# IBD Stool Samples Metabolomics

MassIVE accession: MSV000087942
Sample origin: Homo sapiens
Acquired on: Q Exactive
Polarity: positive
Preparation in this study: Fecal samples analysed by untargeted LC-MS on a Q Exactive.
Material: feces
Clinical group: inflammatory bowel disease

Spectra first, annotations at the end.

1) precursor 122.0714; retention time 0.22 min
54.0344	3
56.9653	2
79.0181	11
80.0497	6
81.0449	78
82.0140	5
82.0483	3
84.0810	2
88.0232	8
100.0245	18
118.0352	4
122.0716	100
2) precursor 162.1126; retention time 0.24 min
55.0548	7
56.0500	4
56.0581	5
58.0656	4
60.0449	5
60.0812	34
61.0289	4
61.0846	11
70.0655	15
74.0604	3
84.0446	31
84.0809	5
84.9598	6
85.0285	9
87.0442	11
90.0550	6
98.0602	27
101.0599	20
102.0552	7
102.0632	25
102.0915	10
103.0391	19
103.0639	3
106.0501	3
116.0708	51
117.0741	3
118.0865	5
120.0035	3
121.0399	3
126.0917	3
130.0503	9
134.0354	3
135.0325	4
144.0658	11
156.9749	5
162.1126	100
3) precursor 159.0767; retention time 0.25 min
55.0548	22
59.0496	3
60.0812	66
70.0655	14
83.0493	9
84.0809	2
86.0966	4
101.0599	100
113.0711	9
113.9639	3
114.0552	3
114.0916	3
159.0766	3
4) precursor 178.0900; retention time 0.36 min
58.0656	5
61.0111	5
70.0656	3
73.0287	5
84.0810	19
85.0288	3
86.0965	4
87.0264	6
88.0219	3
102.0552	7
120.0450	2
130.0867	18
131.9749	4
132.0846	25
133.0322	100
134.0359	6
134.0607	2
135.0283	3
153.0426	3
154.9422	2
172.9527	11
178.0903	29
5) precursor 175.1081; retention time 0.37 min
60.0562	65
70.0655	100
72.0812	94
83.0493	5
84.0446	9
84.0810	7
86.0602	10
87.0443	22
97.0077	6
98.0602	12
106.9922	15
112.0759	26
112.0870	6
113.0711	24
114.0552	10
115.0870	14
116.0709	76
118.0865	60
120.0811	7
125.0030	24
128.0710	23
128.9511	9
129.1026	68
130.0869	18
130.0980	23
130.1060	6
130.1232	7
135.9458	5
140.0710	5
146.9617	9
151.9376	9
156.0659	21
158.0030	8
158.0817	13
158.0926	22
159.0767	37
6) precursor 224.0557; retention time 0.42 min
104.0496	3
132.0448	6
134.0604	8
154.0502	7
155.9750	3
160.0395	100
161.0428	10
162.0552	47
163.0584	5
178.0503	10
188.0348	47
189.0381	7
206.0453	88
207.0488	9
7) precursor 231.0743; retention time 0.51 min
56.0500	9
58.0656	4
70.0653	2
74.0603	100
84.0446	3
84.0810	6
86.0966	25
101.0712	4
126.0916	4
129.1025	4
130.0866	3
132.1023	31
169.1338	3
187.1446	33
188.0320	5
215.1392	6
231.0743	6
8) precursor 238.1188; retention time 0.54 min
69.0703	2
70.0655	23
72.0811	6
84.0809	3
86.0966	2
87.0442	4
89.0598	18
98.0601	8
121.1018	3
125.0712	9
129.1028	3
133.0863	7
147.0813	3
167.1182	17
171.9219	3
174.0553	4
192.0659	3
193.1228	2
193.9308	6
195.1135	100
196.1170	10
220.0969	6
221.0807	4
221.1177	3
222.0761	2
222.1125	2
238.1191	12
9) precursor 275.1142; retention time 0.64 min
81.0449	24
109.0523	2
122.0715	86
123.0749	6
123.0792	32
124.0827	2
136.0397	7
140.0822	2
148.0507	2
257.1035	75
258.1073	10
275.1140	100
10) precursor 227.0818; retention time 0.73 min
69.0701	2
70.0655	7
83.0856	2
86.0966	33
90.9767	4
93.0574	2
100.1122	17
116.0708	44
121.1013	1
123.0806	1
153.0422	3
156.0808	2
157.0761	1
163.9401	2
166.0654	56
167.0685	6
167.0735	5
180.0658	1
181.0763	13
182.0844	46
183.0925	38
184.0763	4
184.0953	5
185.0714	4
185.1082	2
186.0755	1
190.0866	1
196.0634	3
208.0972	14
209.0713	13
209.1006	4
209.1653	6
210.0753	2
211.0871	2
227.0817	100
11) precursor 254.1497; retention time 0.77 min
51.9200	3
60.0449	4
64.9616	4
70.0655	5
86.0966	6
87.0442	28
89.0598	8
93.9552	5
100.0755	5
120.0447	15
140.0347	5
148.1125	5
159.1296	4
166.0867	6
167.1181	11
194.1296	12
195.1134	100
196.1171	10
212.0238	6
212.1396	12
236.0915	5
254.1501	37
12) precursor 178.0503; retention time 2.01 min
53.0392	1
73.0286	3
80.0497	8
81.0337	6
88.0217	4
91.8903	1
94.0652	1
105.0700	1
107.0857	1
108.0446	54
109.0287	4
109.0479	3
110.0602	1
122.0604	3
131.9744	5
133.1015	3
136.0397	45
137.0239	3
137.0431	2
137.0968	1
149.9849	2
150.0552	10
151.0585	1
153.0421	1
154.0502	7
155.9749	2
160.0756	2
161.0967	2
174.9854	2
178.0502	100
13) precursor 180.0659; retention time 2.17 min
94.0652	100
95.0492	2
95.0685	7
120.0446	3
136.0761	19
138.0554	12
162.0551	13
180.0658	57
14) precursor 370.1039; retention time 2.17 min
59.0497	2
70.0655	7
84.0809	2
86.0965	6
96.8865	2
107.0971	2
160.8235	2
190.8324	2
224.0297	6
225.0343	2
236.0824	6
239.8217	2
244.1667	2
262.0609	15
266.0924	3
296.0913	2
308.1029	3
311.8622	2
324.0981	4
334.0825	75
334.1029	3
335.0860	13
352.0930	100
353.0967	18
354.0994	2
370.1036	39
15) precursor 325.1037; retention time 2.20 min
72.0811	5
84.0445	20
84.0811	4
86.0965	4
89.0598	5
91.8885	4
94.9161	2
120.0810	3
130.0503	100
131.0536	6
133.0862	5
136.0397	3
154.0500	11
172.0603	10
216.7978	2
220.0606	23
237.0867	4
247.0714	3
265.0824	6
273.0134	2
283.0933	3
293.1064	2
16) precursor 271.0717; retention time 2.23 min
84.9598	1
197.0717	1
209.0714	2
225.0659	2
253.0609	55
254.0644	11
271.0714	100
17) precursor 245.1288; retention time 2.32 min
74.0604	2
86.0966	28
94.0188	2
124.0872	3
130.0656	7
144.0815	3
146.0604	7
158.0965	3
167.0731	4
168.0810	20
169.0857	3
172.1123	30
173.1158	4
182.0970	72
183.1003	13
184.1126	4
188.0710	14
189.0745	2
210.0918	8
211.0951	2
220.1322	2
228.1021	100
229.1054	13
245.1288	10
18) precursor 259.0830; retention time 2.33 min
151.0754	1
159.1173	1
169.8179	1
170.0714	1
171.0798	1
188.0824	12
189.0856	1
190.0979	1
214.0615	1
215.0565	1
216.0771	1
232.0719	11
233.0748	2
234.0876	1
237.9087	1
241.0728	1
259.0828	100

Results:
1 (122.0714): The ion is C6H8N3+.
2 (162.1126): Fragments: 116.0708 C5H10NO2+, 84.0446 C4H6NO+, 60.0812 C3H10N+. The ion is C7H16NO3+.
3 (159.0767): The ion is C6H11N2O3+.
4 (178.0900): Peaks explained: 133.0322 C5H9O2S+, 132.0846 C6H14NS+, 130.0867 C6H12NO2+, 84.0810 C5H10N+. Ion C7H16NO2S+, likely [M+H]+ of C7H15NO2S; structure open.
Candidates for C7H15NO2S [M+H]+, with the chance of each: 2-(dimethylamino)-4-methylsulfanylbutanoic acid, CSCCC(C(=O)O)N(C)C: 35%; 2-(ethylamino)-4-methylsulfanylbutanoic acid, CCNC(CCSC)C(=O)O: 6%; other: 59%
5 (175.1081): Ion C7H15N2O3+, likely [M+H]+ of C7H14N2O3; structure open.
6 (224.0557): Ion C10H10NO5+, likely [M+H]+ of C10H9NO5; structure open.
Candidates for C10H9NO5 [M+H]+, with the chance of each: 2,3-dihydro-3,5-dihydroxy-2-oxo-3-indoleacetic acid, O=C(O)CC1(O)C(=O)Nc2ccc(O)cc21: 10%; other: 90%
7 (231.0743): The ion is C10H12N2NaO3+. This ion alone may not settle the call.
8 (238.1188): The ion is C11H16N3O3+.
9 (275.1142): Ion C13H15N4O3+, likely [M+H]+ of C13H14N4O3; structure open. Likely class: Benzene and substituted derivatives.
Candidates for C13H14N4O3 [M+H]+, with the chance of each: Cc1ncc(CNc2cc(C(=O)O)ccc2O)c(N)n1 (in silico): 10%; other: 90%
10 (227.0818): Peaks explained: 209.0713 C13H9N2O+, 183.0925 C12H11N2+, 181.0763 C12H9N2+, 166.0654 C12H8N+. Ion C13H11N2O2+, likely [M+H]+ of C13H10N2O2; structure open.
Candidates for C13H10N2O2 [M+H]+, with the chance of each: 3,6-dihydroazepino[4,5-b]indole-9-carboxylic acid, O=C(O)c1ccc2[nH]c3c(c2c1)C=CNC=C3: 14%; Nc1ccc2[nH]c3ccc(C(=O)O)cc3c2c1 (in silico): 7%; 7-amino-9H-carbazole-2-carboxylic acid, Nc1ccc2c(c1)[nH]c1cc(C(=O)O)ccc12: 6%; 1-amino-9H-carbazole-3-carboxylic acid, Nc1cc(C(=O)O)cc2c1[nH]c1ccccc12: 5%; other: 68%
11 (254.1497): Assigned ions: 195.1134 C10H15N2O2+, 194.1296 C10H16N3O+, 120.0447 C7H6NO+, 87.0442 C4H7O2+. Ion C12H20N3O3+, likely [M+H]+ of C12H19N3O3; structure open.
Candidates for C12H19N3O3 [M+H]+, with the chance of each: CC(=O)NCCCC1NC(=O)C2CCCN2C1=O (in silico): 22%; other: 78%
12 (178.0503): Best structure, with high confidence: N-Acetyl Mesalazine, CC(=O)Nc1ccc(O)c(C(=O)O)c1 (C9H9NO4, [M+H-H2O]+).
Candidates for C9H9NO4 [M+H-H2O]+, with the chance of each: N-Acetyl Mesalazine, CC(=O)Nc1ccc(O)c(C(=O)O)c1: 90%; other: 10%
13 (180.0659): Assigned ions: 162.0551 C9H8NO2+, 138.0554 C7H8NO2+, 136.0761 C8H10NO+, 120.0446 C7H6NO+, 94.0652 C6H8N+. Neutral formula C9H9NO3 ([M+H]+); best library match 4-Acetamidobenzoic acid, SMILES CC(=O)Nc1ccc(C(=O)O)cc1.
14 (370.1039): Main product ions: 352.0930 C18H14N3O5+, 334.0825 C18H12N3O4+, 262.0609 C15H8N3O2+. Ion C18H16N3O6+, likely [M+H]+ of C18H15N3O6; structure open.
15 (325.1037): Ion C14H17N2O7+, likely [M+H]+ of C14H16N2O7; structure open.
Candidates for C14H16N2O7 [M+H]+, with the chance of each: CC(=O)NC(CCC(=O)Nc1ccc(O)c(C(=O)O)c1)C(=O)O (in silico): 15%; CC(=O)NC(CCC(=O)Nc1cc(O)cc(C(=O)O)c1)C(=O)O (in silico): 3%; other: 82%
16 (271.0717): Ion C14H11N2O4+, likely [M+H]+ of C14H10N2O4; structure open.
17 (245.1288): The ion is C14H17N2O2+.
18 (259.0830): Peaks explained: 232.0719 C11H10N3O3+, 214.0615 C11H8N3O2+, 188.0824 C10H10N3O+. Ion C12H11N4O3+, likely [M+H]+ of C12H10N4O3; structure open.
Candidates for C12H10N4O3 [M+H]+, with the chance of each: 8-methoxy-7-methyl-1H-benzo[g]pteridine-2,4-dione, COc1cc2nc3[nH]c(=O)[nH]c(=O)c3nc2cc1C: 9%; 11-hydroxylumichrome, Cc1cc2nc3[nH]c(=O)[nH]c(=O)c3nc2cc1CO: 7%; other: 84%
